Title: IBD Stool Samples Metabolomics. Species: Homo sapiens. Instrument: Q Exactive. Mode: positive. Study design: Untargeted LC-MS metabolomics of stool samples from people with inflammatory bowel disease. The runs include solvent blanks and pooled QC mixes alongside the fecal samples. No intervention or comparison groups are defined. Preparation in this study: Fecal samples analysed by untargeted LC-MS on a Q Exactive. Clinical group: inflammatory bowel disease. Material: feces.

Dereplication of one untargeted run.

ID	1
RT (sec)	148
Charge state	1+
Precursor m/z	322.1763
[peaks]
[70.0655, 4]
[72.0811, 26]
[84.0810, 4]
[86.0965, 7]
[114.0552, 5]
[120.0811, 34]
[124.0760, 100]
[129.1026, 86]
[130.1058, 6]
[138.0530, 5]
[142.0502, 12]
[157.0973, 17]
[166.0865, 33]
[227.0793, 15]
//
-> C16H24N3O4+; most likely C16H23N3O4 as [M+H]+. No structure assigned.
Annotated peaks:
  m/z 70.0655 C4H8N+
  m/z 72.0811 C4H10N+
  m/z 84.0810 C5H10N+
  m/z 86.0965 C5H12N+
  m/z 114.0552 C5H8NO2+
  m/z 120.0811 C8H10N+
  m/z 124.0760 C7H10NO+
  m/z 129.1026 C6H13N2O+
  m/z 142.0502 C6H8NO3+
  m/z 157.0973 C7H13N2O2+
  m/z 166.0865 C9H12NO2+

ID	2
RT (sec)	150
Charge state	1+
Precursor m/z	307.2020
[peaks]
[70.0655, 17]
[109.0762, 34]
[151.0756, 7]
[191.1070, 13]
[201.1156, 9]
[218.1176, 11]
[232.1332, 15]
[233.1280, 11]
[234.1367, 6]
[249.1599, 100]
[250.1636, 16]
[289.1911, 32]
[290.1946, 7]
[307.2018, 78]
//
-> C17H27N2O3+; most likely C17H26N2O3 as [M+H]+. No structure assigned.
Annotated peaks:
  m/z 70.0655 C4H8N+
  m/z 109.0762 C6H9N2+
  m/z 151.0756 C9H11O2+
  m/z 191.1070 C12H15O2+
  m/z 218.1176 C13H16NO2+
  m/z 232.1332 C14H18NO2+
  m/z 233.1280 C13H17N2O2+
  m/z 249.1599 C14H21N2O2+
  m/z 289.1911 C17H25N2O2+
  m/z 307.2018 C17H27N2O3+ precursor

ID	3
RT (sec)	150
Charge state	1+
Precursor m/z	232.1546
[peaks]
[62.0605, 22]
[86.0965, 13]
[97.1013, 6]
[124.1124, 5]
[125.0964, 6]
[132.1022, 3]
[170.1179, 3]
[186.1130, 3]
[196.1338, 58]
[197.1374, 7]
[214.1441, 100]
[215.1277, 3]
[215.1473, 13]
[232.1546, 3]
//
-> The ion is C11H22NO4+. Class: Hydroxy acids and derivatives.
Annotated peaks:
  m/z 62.0605 C2H8NO+
  m/z 86.0965 C5H12N+
  m/z 97.1013 C7H13+
  m/z 124.1124 C8H14N+
  m/z 125.0964 C8H13O+
  m/z 196.1338 C11H18NO2+
  m/z 214.1441 C11H20NO3+
  m/z 232.1546 C11H22NO4+ precursor

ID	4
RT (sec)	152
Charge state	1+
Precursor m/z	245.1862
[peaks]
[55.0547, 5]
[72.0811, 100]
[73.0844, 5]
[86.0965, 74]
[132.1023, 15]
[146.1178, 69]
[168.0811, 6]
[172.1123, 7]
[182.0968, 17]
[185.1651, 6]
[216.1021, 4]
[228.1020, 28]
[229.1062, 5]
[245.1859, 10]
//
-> C12H25N2O3+; most likely C12H24N2O3 as [M+H]+. No structure assigned. Class: Carboxylic acids and derivatives.
Annotated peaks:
  m/z 55.0547 C4H7+
  m/z 72.0811 C4H10N+
  m/z 86.0965 C5H12N+
  m/z 132.1023 C6H14NO2+
  m/z 146.1178 C7H16NO2+
  m/z 185.1651 C10H21N2O+
  m/z 245.1859 C12H25N2O3+ precursor

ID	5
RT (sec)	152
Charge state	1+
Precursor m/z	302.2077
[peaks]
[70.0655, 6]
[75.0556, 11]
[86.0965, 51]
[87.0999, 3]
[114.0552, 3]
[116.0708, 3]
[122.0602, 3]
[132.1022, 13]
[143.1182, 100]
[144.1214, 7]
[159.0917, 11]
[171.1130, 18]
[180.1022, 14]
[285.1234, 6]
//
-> C14H28N3O4+; most likely C14H27N3O4 as [M+H]+. No structure assigned.
Annotated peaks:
  m/z 70.0655 C4H8N+
  m/z 75.0556 C2H7N2O+
  m/z 86.0965 C5H12N+
  m/z 132.1022 C6H14NO2+
  m/z 143.1182 C7H15N2O+
  m/z 159.0917 C10H11N2+
  m/z 171.1130 C8H15N2O2+
Chance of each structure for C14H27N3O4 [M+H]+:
  Gly-Ile-Ile, CCC(C)C(NC(=O)C(NC(=O)CN)C(C)CC)C(=O)O: 0.17
  Gly-Leu-Ile, CCC(C)C(NC(=O)C(CC(C)C)NC(=O)CN)C(=O)O: 0.05
  Gly-Ile-Leu, CCC(C)C(NC(=O)CN)C(=O)NC(CC(C)C)C(=O)O: 0.04
  not listed: 0.74

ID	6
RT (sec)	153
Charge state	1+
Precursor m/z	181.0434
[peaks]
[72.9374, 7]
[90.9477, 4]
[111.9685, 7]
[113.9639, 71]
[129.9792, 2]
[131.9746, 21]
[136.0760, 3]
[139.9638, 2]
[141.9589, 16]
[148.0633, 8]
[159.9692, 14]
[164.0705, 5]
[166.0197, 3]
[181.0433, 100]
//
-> No confident match or formula.

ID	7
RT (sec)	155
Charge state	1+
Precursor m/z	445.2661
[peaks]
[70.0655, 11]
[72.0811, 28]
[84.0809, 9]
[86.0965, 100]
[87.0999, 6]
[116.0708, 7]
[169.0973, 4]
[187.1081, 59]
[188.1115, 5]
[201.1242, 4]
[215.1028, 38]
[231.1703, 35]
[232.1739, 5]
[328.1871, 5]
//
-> C20H37N4O7+; most likely C20H36N4O7 as [M+H]+. No structure assigned. Class: Polypeptides.
Annotated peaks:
  m/z 70.0655 C4H8N+
  m/z 72.0811 C4H10N+
  m/z 84.0809 C5H10N+
  m/z 86.0965 C5H12N+
  m/z 116.0708 C5H10NO2+
  m/z 187.1081 C8H15N2O3+
  m/z 215.1028 C9H15N2O4+
  m/z 231.1703 C11H23N2O3+
  m/z 328.1871 C15H26N3O5+
Chance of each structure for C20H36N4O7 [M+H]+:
  CC(C)CC(NC(=O)C(NC(=O)C(N)CC(=O)O)C(C)C)C(=O)NC(C(=O)O)C(C)C (in silico): 0.16
  CCC(C)C(NC(=O)C(NC(=O)C(N)CC(=O)O)C(C)C)C(=O)NC(C(=O)O)C(C)C (in silico): 0.03
  not listed: 0.81

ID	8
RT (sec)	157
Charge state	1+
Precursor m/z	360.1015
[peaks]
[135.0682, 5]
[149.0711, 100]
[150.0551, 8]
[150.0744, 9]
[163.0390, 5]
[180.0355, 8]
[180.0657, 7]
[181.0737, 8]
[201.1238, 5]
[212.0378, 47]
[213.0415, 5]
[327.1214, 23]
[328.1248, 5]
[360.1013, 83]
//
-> [M+H]+, C17H17N3O4S, COc1ccc2[nH]c(SCc3ncc(C(=O)O)c(OC)c3C)nc2c1, Omeprazole sulfide 5-carboxylic acid [level 2] Regioisomers cannot be ruled out by MS2.
Annotated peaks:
  m/z 149.0711 C8H9N2O+ from *c1nc2cc(OC)ccc2[nH]1
  m/z 150.0551 C8H8NO2+
  m/z 180.0657 C9H10NO3+ from *Cc1ncc(C(=O)O)c(OC)c1C
  m/z 212.0378 C9H10NO3S+ from *SCc1ncc(C(=O)O)c(OC)c1C
  m/z 327.1214 C17H17N3O4+•
  m/z 360.1013 C17H18N3O4S+ precursor

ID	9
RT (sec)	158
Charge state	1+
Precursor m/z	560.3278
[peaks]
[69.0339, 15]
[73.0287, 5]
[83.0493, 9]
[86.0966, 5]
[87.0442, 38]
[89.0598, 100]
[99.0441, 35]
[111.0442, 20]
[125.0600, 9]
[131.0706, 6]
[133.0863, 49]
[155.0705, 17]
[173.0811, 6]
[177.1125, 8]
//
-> C24H50NO13+; most likely C24H46O13 as [M+NH4]+. No structure assigned.
Annotated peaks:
  m/z 69.0339 C4H5O+
  m/z 73.0287 C3H5O2+
  m/z 83.0493 C5H7O+
  m/z 87.0442 C4H7O2+
  m/z 89.0598 C4H9O2+
  m/z 99.0441 C5H7O2+
  m/z 111.0442 C6H7O2+
  m/z 125.0600 C7H9O2+
  m/z 131.0706 C6H11O3+
  m/z 133.0863 C6H13O3+
  m/z 155.0705 C8H11O3+
  m/z 173.0811 C8H13O4+
  m/z 177.1125 C8H17O4+

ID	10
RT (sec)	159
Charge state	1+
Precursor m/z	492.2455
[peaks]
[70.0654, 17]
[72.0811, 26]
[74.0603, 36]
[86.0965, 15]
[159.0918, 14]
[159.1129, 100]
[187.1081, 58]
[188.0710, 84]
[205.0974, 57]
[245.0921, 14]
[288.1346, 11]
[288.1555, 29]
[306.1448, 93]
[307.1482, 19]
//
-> C23H34N5O7+; most likely C23H33N5O7 as [M+H]+. No structure assigned.
Annotated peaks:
  m/z 70.0654 C4H8N+
  m/z 72.0811 C4H10N+
  m/z 74.0603 C3H8NO+
  m/z 86.0965 C5H12N+
  m/z 159.0918 C10H11N2+
  m/z 159.1129 C7H15N2O2+
  m/z 187.1081 C8H15N2O3+
  m/z 188.0710 C11H10NO2+
  m/z 205.0974 C11H13N2O2+
  m/z 245.0921 C13H13N2O3+
  m/z 288.1346 C15H18N3O3+
  m/z 288.1555 C12H22N3O5+
  m/z 306.1448 C15H20N3O4+
Chance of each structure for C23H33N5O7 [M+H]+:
  CC(C)C(NC(=O)C(N)CO)C(=O)NC(C(=O)NC(Cc1c[nH]c2ccccc12)C(=O)O)C(C)O (in silico): 0.21
  not listed: 0.79

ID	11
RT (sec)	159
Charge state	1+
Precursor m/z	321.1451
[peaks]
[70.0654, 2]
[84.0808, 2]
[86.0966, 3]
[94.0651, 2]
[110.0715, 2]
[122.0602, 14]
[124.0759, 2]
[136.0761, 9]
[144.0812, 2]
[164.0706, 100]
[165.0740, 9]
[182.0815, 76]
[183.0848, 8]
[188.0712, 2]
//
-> The ion is C16H21N2O5+.
Annotated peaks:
  m/z 122.0602 C7H8NO+
  m/z 136.0761 C8H10NO+
  m/z 164.0706 C9H10NO2+
  m/z 182.0815 C9H12NO3+

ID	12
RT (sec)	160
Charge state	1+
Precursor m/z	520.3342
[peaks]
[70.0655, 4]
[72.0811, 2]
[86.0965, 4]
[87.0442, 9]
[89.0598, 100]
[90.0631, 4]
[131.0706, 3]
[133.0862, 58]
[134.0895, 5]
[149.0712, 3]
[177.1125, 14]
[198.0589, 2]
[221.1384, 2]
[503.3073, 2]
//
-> [M+NH4]+, C22H46O12, OCCOCCOCCOCCOCCOCCOCCOCCOCCOCCOCCO, undecaethylene glycol [level 2] A positional isomer or stereoisomer could give the same spectrum. Belongs to Organic oxygen compounds > Organooxygen compounds.
Annotated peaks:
  m/z 87.0442 C4H7O2+
  m/z 89.0598 C4H9O2+ from *CCOCCO
  m/z 131.0706 C6H11O3+
  m/z 133.0862 C6H13O3+ from *CCOCCOCCO
  m/z 177.1125 C8H17O4+ from *CCOCCOCCOCCO
  m/z 221.1384 C10H21O5+ from *CCOCCOCCOCCOCCO
  m/z 503.3073 C22H47O12+

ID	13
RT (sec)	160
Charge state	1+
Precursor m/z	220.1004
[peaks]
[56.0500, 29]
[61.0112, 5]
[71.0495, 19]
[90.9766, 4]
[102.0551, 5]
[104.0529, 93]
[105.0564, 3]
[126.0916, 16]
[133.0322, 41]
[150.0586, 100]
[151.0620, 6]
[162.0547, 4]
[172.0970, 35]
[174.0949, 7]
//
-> Neutral formula C9H17NO3S ([M+H]+); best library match Met-C4:0, SMILES CCCC(=O)NC(CCSC)C(=O)O. Regioisomers cannot be ruled out by MS2.
Annotated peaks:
  m/z 56.0500 C3H6N+
  m/z 61.0112 C2H5S+
  m/z 71.0495 C4H7O+ from *C(=O)CCC
  m/z 102.0551 C4H8NO2+
  m/z 104.0529 C4H10NS+
  m/z 126.0916 C7H12NO+
  m/z 133.0322 C5H9O2S+ from *C(CCSC)C(=O)O
  m/z 150.0586 C5H12NO2S+ from *NC(CCSC)C(=O)O
  m/z 172.0970 C8H14NO3+
  m/z 174.0949 C8H16NOS+

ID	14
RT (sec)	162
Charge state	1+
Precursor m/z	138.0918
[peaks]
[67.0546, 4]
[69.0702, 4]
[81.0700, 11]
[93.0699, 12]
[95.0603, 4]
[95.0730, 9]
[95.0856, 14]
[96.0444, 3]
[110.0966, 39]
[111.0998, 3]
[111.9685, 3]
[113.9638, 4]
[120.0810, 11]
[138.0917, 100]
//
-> The ion is C8H12NO+.
Annotated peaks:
  m/z 67.0546 C5H7+
  m/z 69.0702 C5H9+
  m/z 81.0700 C6H9+
  m/z 93.0699 C7H9+
  m/z 95.0856 C7H11+
  m/z 96.0444 C5H6NO+
  m/z 110.0966 C7H12N+
  m/z 120.0810 C8H10N+
  m/z 138.0917 C8H12NO+ precursor

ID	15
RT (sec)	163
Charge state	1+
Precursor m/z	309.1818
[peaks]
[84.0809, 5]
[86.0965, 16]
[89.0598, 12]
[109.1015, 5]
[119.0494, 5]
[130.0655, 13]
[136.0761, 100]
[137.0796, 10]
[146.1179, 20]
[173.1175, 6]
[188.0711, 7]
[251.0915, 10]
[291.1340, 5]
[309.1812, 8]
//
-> C16H25N2O4+; most likely C16H24N2O4 as [M+H]+. No structure assigned. Class: Carboxylic acids and derivatives.
Annotated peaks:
  m/z 84.0809 C5H10N+
  m/z 86.0965 C5H12N+
  m/z 109.1015 C8H13+
  m/z 119.0494 C8H7O+
  m/z 130.0655 C9H8N+
  m/z 136.0761 C8H10NO+
  m/z 146.1179 C7H16NO2+
  m/z 173.1175 C9H17O3+
  m/z 309.1812 C16H25N2O4+ precursor
Chance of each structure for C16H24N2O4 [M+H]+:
  COC(=O)C(CC(C)C)NC(=O)C(N)Cc1ccc(O)cc1 (in silico): 0.07
  CCC(C)C(NC(=O)C(N)Cc1ccc(O)cc1)C(=O)OC (in silico): 0.04
  not listed: 0.89

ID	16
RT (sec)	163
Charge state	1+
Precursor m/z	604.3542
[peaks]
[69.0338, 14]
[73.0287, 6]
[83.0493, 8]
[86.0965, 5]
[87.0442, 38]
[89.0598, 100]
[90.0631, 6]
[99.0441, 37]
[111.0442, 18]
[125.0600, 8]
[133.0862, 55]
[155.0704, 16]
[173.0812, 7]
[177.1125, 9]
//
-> C26H54NO14+; most likely C26H50O14 as [M+NH4]+. No structure assigned.
Annotated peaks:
  m/z 69.0338 C4H5O+
  m/z 73.0287 C3H5O2+
  m/z 83.0493 C5H7O+
  m/z 87.0442 C4H7O2+
  m/z 89.0598 C4H9O2+
  m/z 99.0441 C5H7O2+
  m/z 111.0442 C6H7O2+
  m/z 125.0600 C7H9O2+
  m/z 133.0862 C6H13O3+
  m/z 155.0704 C8H11O3+
  m/z 173.0812 C8H13O4+
  m/z 177.1125 C8H17O4+

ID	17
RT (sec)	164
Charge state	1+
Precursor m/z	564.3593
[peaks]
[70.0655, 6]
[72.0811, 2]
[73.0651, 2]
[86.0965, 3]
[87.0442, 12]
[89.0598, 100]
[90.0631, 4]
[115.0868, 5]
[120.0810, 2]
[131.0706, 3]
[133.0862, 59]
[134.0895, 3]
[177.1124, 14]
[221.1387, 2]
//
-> The ion is C24H54NO13+. Class: Organooxygen compounds.
Annotated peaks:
  m/z 87.0442 C4H7O2+
  m/z 89.0598 C4H9O2+
  m/z 133.0862 C6H13O3+
  m/z 177.1124 C8H17O4+

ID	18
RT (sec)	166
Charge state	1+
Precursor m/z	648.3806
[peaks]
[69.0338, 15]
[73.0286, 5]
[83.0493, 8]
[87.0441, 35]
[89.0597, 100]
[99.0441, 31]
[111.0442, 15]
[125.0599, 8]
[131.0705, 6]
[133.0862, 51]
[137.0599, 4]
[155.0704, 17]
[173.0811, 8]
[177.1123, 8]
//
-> C28H58NO15+; most likely C28H54O15 as [M+NH4]+. No structure assigned.
Annotated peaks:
  m/z 69.0338 C4H5O+
  m/z 73.0286 C3H5O2+
  m/z 83.0493 C5H7O+
  m/z 87.0441 C4H7O2+
  m/z 89.0597 C4H9O2+
  m/z 99.0441 C5H7O2+
  m/z 111.0442 C6H7O2+
  m/z 125.0599 C7H9O2+
  m/z 131.0705 C6H11O3+
  m/z 133.0862 C6H13O3+
  m/z 137.0599 C8H9O2+
  m/z 155.0704 C8H11O3+
  m/z 173.0811 C8H13O4+
  m/z 177.1123 C8H17O4+
Chance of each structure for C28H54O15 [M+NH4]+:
  OCCOCCOCCOCCOCCOCCOC1COC2C(OCCOCCOCCOCCOCCO)COC12 (in silico): 0.14
  not listed: 0.86

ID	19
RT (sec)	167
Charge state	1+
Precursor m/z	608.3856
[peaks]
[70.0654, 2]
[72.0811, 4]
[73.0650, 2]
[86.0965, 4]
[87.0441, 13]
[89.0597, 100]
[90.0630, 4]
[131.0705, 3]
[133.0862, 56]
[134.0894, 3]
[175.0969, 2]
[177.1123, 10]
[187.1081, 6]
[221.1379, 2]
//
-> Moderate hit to HO-PEG13-OH, OCCOCCOCCOCCOCCOCCOCCOCCOCCOCCOCCOCCOCCO; C26H54O14 as [M+NH4]+. The formula is firmer than the structure.
Annotated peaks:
  m/z 73.0650 C4H9O+
  m/z 87.0441 C4H7O2+
  m/z 89.0597 C4H9O2+
  m/z 133.0862 C6H13O3+
  m/z 177.1123 C8H17O4+
  m/z 221.1379 C10H21O5+

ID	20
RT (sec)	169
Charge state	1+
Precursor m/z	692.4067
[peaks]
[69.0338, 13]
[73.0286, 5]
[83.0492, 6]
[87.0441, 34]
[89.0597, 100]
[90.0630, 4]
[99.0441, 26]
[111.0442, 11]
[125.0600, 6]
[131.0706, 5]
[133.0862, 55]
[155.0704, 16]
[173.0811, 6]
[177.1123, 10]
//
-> C30H62NO16+; most likely C30H58O16 as [M+NH4]+. No structure assigned.
Annotated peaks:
  m/z 69.0338 C4H5O+
  m/z 73.0286 C3H5O2+
  m/z 83.0492 C5H7O+
  m/z 87.0441 C4H7O2+
  m/z 89.0597 C4H9O2+
  m/z 99.0441 C5H7O2+
  m/z 111.0442 C6H7O2+
  m/z 125.0600 C7H9O2+
  m/z 131.0706 C6H11O3+
  m/z 133.0862 C6H13O3+
  m/z 155.0704 C8H11O3+
  m/z 173.0811 C8H13O4+
  m/z 177.1123 C8H17O4+

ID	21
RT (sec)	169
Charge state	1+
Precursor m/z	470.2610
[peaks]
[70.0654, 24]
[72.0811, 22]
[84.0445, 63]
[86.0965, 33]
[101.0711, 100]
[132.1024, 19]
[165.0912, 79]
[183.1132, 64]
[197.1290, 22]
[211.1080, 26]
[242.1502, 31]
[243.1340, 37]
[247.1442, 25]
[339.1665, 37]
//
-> C21H36N5O7+; most likely C21H35N5O7 as [M+H]+. No structure assigned. Class: Polypeptides.
Annotated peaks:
  m/z 70.0654 C4H8N+
  m/z 72.0811 C4H10N+
  m/z 84.0445 C4H6NO+
  m/z 86.0965 C5H12N+
  m/z 101.0711 C4H9N2O+
  m/z 132.1024 C6H14NO2+
  m/z 165.0912 C10H13O2+
  m/z 183.1132 C9H15N2O2+
  m/z 197.1290 C10H17N2O2+
  m/z 211.1080 C10H15N2O3+
  m/z 242.1502 C11H20N3O3+
  m/z 243.1340 C11H19N2O4+
  m/z 247.1442 C14H19N2O2+
  m/z 339.1665 C15H23N4O5+

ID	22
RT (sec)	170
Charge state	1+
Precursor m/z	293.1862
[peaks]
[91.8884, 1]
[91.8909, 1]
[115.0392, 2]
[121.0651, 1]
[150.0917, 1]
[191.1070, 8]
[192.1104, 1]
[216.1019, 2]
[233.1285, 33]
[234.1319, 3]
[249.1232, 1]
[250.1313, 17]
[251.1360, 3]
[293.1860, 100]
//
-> The ion is C16H25N2O3+.
Annotated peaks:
  m/z 115.0392 C5H7O3+
  m/z 191.1070 C12H15O2+
  m/z 216.1019 C13H14NO2+
  m/z 233.1285 C13H17N2O2+
  m/z 250.1313 C13H18N2O3+•
  m/z 293.1860 C16H25N2O3+ precursor

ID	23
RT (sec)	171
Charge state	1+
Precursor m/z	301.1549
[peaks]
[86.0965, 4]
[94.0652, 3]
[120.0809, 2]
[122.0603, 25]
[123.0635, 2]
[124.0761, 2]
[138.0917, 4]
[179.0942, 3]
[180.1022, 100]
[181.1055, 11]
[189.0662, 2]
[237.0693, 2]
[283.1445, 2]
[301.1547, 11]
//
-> The ion is C17H21N2O3+.
Annotated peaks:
  m/z 122.0603 C7H8NO+
  m/z 180.1022 C10H14NO2+
  m/z 301.1547 C17H21N2O3+ precursor

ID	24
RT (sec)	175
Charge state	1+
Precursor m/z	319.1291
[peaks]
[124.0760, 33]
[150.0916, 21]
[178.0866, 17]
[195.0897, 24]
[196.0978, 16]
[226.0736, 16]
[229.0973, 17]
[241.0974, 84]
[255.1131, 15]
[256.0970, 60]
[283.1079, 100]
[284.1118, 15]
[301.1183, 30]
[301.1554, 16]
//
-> C16H19N2O5+; most likely C16H18N2O5 as [M+H]+. No structure assigned.
Annotated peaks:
  m/z 124.0760 C7H10NO+
  m/z 150.0916 C9H12NO+
  m/z 178.0866 C10H12NO2+
  m/z 195.0897 C10H13NO3+•
  m/z 196.0978 C10H14NO3+
  m/z 226.0736 C13H10N2O2+•
  m/z 229.0973 C13H13N2O2+
  m/z 241.0974 C14H13N2O2+
  m/z 255.1131 C15H15N2O2+
  m/z 256.0970 C15H14NO3+
  m/z 283.1079 C16H15N2O3+
  m/z 301.1183 C16H17N2O4+
Chance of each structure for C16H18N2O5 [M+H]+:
  C=CC1=C(C)C(=O)NC1(O)C=C1NC(=O)C(CCC(=O)O)=C1C: 0.14
  C=CC1=C(C)C(O)(C=C2NC(=O)C(CCC(=O)O)=C2C)NC1=O: 0.04
  C=CC1=C(C)C(=O)NC1=CC1(O)NC(=O)C(CCC(=O)O)=C1C: 0.04
  not listed: 0.78

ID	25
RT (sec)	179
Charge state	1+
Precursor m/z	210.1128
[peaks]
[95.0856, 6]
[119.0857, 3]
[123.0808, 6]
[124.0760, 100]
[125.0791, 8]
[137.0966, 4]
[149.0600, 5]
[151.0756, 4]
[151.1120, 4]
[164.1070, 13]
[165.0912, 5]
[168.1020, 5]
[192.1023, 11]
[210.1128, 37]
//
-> C11H16NO3+; most likely C11H15NO3 as [M+H]+. No structure assigned.
Annotated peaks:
  m/z 95.0856 C7H11+
  m/z 123.0808 C8H11O+
  m/z 124.0760 C7H10NO+
  m/z 137.0966 C9H13O+
  m/z 149.0600 C9H9O2+
  m/z 151.1120 C10H15O+
  m/z 164.1070 C10H14NO+
  m/z 165.0912 C10H13O2+
  m/z 168.1020 C9H14NO2+
  m/z 192.1023 C11H14NO2+
  m/z 210.1128 C11H16NO3+ precursor

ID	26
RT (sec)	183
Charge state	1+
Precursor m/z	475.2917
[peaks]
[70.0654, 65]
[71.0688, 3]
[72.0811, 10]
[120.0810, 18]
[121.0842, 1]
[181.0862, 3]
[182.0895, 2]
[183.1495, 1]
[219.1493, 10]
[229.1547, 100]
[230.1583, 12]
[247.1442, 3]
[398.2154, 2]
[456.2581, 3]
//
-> The ion is C25H39N4O5+. Class: Polypeptides.
Annotated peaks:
  m/z 70.0654 C4H8N+
  m/z 72.0811 C4H10N+
  m/z 120.0810 C8H10N+
  m/z 219.1493 C13H19N2O+
  m/z 229.1547 C11H21N2O3+

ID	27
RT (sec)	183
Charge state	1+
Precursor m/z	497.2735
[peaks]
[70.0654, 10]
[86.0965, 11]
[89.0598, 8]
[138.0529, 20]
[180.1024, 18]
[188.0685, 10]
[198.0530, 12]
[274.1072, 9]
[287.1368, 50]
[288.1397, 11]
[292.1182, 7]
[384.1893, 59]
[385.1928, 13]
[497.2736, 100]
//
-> C25H38N4NaO5+; most likely C25H38N4O5 as [M+Na]+. No structure assigned. Class: Polypeptides.
Annotated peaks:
  m/z 70.0654 C4H8N+
  m/z 86.0965 C5H12N+
  m/z 138.0529 C5H9NNaO2+
  m/z 180.1024 C10H14NO2+
  m/z 188.0685 C9H11NNaO2+
  m/z 198.0530 C10H9NNaO2+
  m/z 274.1072 C15H16NO4+
  m/z 287.1368 C14H20N2NaO3+
  m/z 292.1182 C15H18NO5+
  m/z 384.1893 C19H27N3NaO4+
  m/z 497.2736 C25H38N4NaO5+ precursor
Chance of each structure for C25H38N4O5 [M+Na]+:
  CCC(C)C(NC(=O)C1CCCN1C(=O)C(Cc1ccccc1)NC(=O)C(N)C(C)C)C(=O)O (in silico): 0.07
  CC(C)CC(NC(=O)C1CCCN1C(=O)C(Cc1ccccc1)NC(=O)C(N)C(C)C)C(=O)O (in silico): 0.06
  not listed: 0.87

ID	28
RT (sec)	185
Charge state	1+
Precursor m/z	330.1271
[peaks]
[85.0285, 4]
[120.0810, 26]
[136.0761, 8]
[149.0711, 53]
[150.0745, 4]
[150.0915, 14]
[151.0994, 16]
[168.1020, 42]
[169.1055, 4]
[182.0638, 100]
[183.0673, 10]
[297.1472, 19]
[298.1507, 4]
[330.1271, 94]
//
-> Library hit: Ufiprazole; C17H19N3O2S; [M+H]+; n1c(SCc2ncc(C)c(OC)c2C)[nH]c2cc(OC)ccc12. Stereochemistry is not determined. (Organoheterocyclic compounds > Benzimidazoles).
Annotated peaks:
  m/z 120.0810 C8H10N+
  m/z 136.0761 C8H10NO+ from *c1ncc(C)c(OC)c1C
  m/z 149.0711 C8H9N2O+ from *c1nc2ccc(OC)cc2[nH]1
  m/z 150.0915 C9H12NO+ from *Cc1ncc(C)c(OC)c1C
  m/z 151.0994 C9H13NO+•
  m/z 168.1020 C9H14NO2+
  m/z 182.0638 C9H12NOS+ from *SCc1ncc(C)c(OC)c1C
  m/z 297.1472 C17H19N3O2+•
  m/z 330.1271 C17H20N3O2S+ precursor

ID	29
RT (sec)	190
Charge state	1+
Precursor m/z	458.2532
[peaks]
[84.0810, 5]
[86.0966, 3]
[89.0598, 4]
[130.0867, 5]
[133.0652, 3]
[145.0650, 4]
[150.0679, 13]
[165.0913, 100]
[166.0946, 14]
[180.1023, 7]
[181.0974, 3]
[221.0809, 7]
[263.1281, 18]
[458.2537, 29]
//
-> Unknown.

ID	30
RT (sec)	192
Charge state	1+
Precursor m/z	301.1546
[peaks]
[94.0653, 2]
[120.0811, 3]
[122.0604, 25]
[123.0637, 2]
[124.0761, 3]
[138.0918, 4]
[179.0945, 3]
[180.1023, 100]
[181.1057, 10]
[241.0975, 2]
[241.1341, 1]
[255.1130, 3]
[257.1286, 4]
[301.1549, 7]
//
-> The ion is C17H21N2O3+.
Annotated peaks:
  m/z 122.0604 C7H8NO+
  m/z 138.0918 C8H12NO+
  m/z 180.1023 C10H14NO2+
  m/z 257.1286 C15H17N2O2+
  m/z 301.1549 C17H21N2O3+ precursor

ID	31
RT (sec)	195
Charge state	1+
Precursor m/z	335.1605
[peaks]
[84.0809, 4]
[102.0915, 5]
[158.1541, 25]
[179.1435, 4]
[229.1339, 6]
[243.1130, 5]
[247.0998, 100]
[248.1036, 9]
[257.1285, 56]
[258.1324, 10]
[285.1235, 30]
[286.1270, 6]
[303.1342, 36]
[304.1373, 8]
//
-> The ion is C17H23N2O5+. This ion alone may not settle the call.
Annotated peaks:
  m/z 102.0915 C5H12NO+
  m/z 179.1435 C12H19O+
  m/z 229.1339 C14H17N2O+
  m/z 243.1130 C14H15N2O2+
  m/z 247.0998 C17H13NO+•
  m/z 257.1285 C15H17N2O2+
  m/z 285.1235 C16H17N2O3+
  m/z 303.1342 C16H19N2O4+

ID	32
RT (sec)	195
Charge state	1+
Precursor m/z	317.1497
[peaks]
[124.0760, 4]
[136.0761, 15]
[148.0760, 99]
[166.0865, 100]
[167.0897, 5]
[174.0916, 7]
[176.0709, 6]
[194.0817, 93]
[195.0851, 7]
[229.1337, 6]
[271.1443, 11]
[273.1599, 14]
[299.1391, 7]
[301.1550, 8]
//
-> C17H21N2O4+; most likely C17H20N2O4 as [M+H]+. No structure assigned.
Annotated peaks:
  m/z 124.0760 C7H10NO+
  m/z 136.0761 C8H10NO+
  m/z 148.0760 C9H10NO+
  m/z 166.0865 C9H12NO2+
  m/z 174.0916 C11H12NO+
  m/z 176.0709 C10H10NO2+
  m/z 194.0817 C10H12NO3+
  m/z 229.1337 C14H17N2O+
  m/z 271.1443 C16H19N2O2+
  m/z 273.1599 C16H21N2O2+
  m/z 299.1391 C17H19N2O3+
Chance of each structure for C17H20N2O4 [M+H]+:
  Cc1c(C=O)[nH]c(Cc2[nH]c(C=O)c(C)c2CCC(=O)O)c1C (in silico): 0.13
  Cc1c(C=O)[nH]c(Cc2[nH]c(C=O)c(CCC(=O)O)c2C)c1C (in silico): 0.03
  not listed: 0.84

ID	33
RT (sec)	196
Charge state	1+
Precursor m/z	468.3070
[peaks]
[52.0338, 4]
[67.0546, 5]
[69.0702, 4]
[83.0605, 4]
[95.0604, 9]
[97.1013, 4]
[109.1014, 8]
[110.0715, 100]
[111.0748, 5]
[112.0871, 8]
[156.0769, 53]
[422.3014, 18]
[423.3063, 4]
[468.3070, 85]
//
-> C24H42N3O6+; most likely C24H41N3O6 as [M+H]+. No structure assigned.
Annotated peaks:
  m/z 67.0546 C5H7+
  m/z 95.0604 C5H7N2+
  m/z 109.1014 C8H13+
  m/z 110.0715 C5H8N3+
  m/z 112.0871 C5H10N3+
  m/z 156.0769 C6H10N3O2+
  m/z 422.3014 C23H40N3O4+
  m/z 468.3070 C24H42N3O6+ precursor
